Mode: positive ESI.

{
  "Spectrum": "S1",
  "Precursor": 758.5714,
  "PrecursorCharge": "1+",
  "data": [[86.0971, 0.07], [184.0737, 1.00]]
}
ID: [M+H]+ of PC 34:2, C42H80NO8P. Eluted at 12.7 min.
Peaks:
- 86.0971 = C5H12N+
- 184.0737 = C5H15NO4P+

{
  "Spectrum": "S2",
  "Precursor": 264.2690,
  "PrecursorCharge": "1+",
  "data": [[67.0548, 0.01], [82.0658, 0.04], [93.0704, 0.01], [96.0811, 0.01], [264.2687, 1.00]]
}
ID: The ion is C18H34N+. May be an in-source fragment. Eluted at 12.7 min.
Peaks:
- 67.0548 = C5H7+
- 82.0658 = C5H8N+
- 93.0704 = C7H9+
- 96.0811 = C6H10N+
- 264.2687 = C18H34N+ (precursor)

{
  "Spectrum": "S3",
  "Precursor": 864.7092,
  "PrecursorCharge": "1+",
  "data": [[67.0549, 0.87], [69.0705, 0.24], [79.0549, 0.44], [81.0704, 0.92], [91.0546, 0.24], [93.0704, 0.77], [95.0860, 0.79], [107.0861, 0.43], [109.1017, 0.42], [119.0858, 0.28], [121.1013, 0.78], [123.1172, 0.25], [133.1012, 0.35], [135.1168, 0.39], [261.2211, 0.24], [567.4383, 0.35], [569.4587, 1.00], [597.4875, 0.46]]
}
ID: [M+NH4]+ of TG 52:8, C55H90O6 (rule-based lipid annotation). Eluted at 12.7 min.
Peaks:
- 67.0549 = C5H7+
- 69.0705 = C5H9+
- 79.0549 = C6H7+
- 81.0704 = C6H9+
- 91.0546 = C7H7+
- 93.0704 = C7H9+
- 95.0860 = C7H11+
- 107.0861 = C8H11+
- 109.1017 = C8H13+
- 119.0858 = C9H11+
- 121.1013 = C9H13+
- 123.1172 = C9H15+
- 133.1012 = C10H13+
- 135.1168 = C10H15+
- 261.2211 = C18H29O+
- 569.4587 = C37H61O4+
- 597.4875 = C39H65O4+

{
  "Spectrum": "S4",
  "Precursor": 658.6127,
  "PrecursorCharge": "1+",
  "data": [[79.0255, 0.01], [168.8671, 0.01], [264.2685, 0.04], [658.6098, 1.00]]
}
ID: [M+Na]+ of Cer 41:1;O2, C41H81NO3. Another ion of the same compound would help confirm this. Eluted at 12.8 min.
Peaks:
- 264.2685 = C18H34N+
- 658.6098 = C41H81NNaO3+ (precursor)

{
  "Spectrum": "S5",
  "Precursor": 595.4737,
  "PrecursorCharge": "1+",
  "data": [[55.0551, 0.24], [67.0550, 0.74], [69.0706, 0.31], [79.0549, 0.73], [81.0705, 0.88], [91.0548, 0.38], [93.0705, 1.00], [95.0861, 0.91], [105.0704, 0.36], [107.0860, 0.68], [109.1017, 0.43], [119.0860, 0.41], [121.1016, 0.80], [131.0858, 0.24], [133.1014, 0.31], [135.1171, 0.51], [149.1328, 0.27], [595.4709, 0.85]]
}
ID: The ion is C39H63O4+. Class: Glycerolipids. Eluted at 12.8 min.
Peaks:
- 55.0551 = C4H7+
- 67.0550 = C5H7+
- 69.0706 = C5H9+
- 79.0549 = C6H7+
- 81.0705 = C6H9+
- 91.0548 = C7H7+
- 93.0705 = C7H9+
- 95.0861 = C7H11+
- 105.0704 = C8H9+
- 107.0860 = C8H11+
- 109.1017 = C8H13+
- 119.0860 = C9H11+
- 121.1016 = C9H13+
- 131.0858 = C10H11+
- 133.1014 = C10H13+
- 135.1171 = C10H15+
- 149.1328 = C11H17+
- 595.4709 = C39H63O4+ (precursor)

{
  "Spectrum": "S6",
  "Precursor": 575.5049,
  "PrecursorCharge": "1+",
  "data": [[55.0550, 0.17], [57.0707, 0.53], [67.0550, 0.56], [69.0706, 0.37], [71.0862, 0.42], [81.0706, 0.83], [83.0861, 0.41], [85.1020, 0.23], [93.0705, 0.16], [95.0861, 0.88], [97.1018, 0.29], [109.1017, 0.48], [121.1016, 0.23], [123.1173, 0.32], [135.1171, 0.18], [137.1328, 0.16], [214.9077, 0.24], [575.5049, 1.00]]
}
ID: The ion is C37H67O4+. Class: Glycerolipids. Eluted at 12.8 min.
Peaks:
- 55.0550 = C4H7+
- 57.0707 = C4H9+
- 67.0550 = C5H7+
- 69.0706 = C5H9+
- 71.0862 = C5H11+
- 81.0706 = C6H9+
- 83.0861 = C6H11+
- 85.1020 = C6H13+
- 93.0705 = C7H9+
- 95.0861 = C7H11+
- 97.1018 = C7H13+
- 109.1017 = C8H13+
- 121.1016 = C9H13+
- 123.1173 = C9H15+
- 135.1171 = C10H15+
- 137.1328 = C10H17+
- 575.5049 = C37H67O4+ (precursor)

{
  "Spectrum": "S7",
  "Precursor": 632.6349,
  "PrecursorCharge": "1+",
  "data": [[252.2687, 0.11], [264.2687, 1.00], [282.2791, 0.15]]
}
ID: [M+H-H2O]+ of Cer 18:1;O2/24:0, C42H83NO3 (rule-based lipid annotation). Eluted at 12.8 min.
Peaks:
- 252.2687 = C17H34N+
- 264.2687 = C18H34N+
- 282.2791 = C18H36NO+

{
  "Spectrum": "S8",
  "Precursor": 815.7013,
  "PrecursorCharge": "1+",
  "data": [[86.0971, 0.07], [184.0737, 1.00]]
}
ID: SM 42:1;O2, C47H95N2O6P, [M+H]+; sphingomyelin by its class-specific fragments. Eluted at 12.9 min.
Peaks:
- 86.0971 = C5H12N+
- 184.0737 = C5H15NO4P+

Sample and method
Species: Mus musculus
Mass spectrometer: Thermo Q Exactive HF-X Orbitrap
Run details: method: reversed phase C18 lipidomics, positive/negative switching; material: liver; strain: C57BL/6J; extract: water/methanol/MTBE liquid-liquid partition; genotype: p53 K316P mutant; experimental factor(s): p53 K316P m/m
Project: p53 K316P mutation results in increased liver triglyceride levels and increased rates of de novo lipogenesis.
